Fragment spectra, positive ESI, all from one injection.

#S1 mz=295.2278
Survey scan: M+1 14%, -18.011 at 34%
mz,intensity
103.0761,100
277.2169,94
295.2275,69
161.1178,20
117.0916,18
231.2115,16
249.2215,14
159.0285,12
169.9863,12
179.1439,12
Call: Composition C18H31O3+; not identified further. Confidence 1.00. Eluted at 1.0 min. Collision energy 25.
Peak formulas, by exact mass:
295.2275 precursor
179.1439 C12H19O+
161.1178 C8H17O3+
117.0916 C6H13O2+
103.0761 C5H11O2+

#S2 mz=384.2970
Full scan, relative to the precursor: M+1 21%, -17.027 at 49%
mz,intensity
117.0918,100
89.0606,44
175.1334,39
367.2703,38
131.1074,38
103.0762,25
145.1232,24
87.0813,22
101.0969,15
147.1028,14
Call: Likely formula C18H38O7 ([M+NH4]+, ion C18H42NO7+). Class: Organooxygen compounds. Confidence 0.94. Eluted at 1.1 min. Collision energy 25.
Peak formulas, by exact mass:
175.1334 C9H19O3+
147.1028 C7H15O3+
145.1232 C8H17O2+
131.1074 C7H15O2+
117.0918 C6H13O2+
103.0762 C5H11O2+
101.0969 C6H13O+
89.0606 C4H9O2+
87.0813 C5H11O+

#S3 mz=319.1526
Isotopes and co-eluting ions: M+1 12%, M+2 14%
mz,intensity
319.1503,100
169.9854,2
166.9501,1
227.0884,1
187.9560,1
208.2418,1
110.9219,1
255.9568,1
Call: Unassigned. Eluted at 1.0 min. Collision energy 25.

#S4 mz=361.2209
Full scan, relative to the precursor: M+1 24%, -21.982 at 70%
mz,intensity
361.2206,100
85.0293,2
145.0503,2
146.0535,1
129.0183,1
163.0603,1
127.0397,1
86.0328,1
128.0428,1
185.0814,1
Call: Likely formula C16H34O7 ([M+Na]+, ion C16H34NaO7+). Class: Organooxygen compounds. This ion alone may not settle the call. Confidence 0.91. Eluted at 1.0 min. Collision energy 25.
Peak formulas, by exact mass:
361.2206 precursor
185.0814 C9H13O4+
145.0503 C6H9O4+
129.0183 C5H5O4+
127.0397 C6H7O3+
85.0293 C4H5O2+

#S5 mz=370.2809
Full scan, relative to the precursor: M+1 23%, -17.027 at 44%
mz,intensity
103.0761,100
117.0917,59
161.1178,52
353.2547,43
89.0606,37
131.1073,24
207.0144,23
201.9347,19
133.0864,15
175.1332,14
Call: Likely formula C17H36O7 ([M+NH4]+, ion C17H40NO7+). Confidence 0.92. Eluted at 1.1 min. Collision energy 25.
Peak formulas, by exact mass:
161.1178 C8H17O3+
133.0864 C6H13O3+
131.1073 C7H15O2+
117.0917 C6H13O2+
103.0761 C5H11O2+
89.0606 C4H9O2+
Chance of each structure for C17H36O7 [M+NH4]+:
CCCOCCOCCOCCOCCOCCOCCOCC 28%
other 72%

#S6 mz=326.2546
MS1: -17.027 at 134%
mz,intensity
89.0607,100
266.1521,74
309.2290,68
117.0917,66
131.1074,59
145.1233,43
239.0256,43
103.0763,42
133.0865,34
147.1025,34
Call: Likely formula C15H32O6 ([M+NH4]+, ion C15H36NO6+). Confidence 0.91. Eluted at 1.1 min. Collision energy 25.
Peak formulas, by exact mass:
309.2290 C15H33O6+
147.1025 C7H15O3+
145.1233 C8H17O2+
133.0865 C6H13O3+
131.1074 C7H15O2+
117.0917 C6H13O2+
103.0763 C5H11O2+
89.0607 C4H9O2+

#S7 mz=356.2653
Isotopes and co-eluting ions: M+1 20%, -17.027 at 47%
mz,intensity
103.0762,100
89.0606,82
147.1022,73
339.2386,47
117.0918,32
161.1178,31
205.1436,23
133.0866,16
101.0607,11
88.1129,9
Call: Likely formula C16H34O7 ([M+NH4]+, ion C16H38NO7+). Confidence 0.97. Eluted at 1.0 min. Collision energy 25.
Peak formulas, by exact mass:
161.1178 C8H17O3+
147.1022 C7H15O3+
133.0866 C6H13O3+
117.0918 C6H13O2+
103.0762 C5H11O2+
101.0607 C5H9O2+
89.0606 C4H9O2+
Chance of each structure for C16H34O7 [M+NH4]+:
OCCCOCCCOCCCOCCCOCCOCCO (in silico) 7%
CC(O)COC(C)COC(C)COC(C)COCCOCCO 4%
other 89%

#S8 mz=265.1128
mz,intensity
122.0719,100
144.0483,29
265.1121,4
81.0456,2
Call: Composition C12H17N4OS+; not identified further. Class: Diazines. Confidence 1.00. Eluted at 1.0 min. Collision energy 25.
Peak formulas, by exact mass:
265.1121 precursor
144.0483 C6H10NOS+
122.0719 C6H8N3+

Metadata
Source: Mus musculus
Acquired on: Thermo Q Exactive Plus Orbitrap
Genotype: LBP overexpression knock-in (LBP KI/KI)
Treatment: normal diet
Method: positive mode, reversed phase C18
Material: liver
Time: 16 weeks
Run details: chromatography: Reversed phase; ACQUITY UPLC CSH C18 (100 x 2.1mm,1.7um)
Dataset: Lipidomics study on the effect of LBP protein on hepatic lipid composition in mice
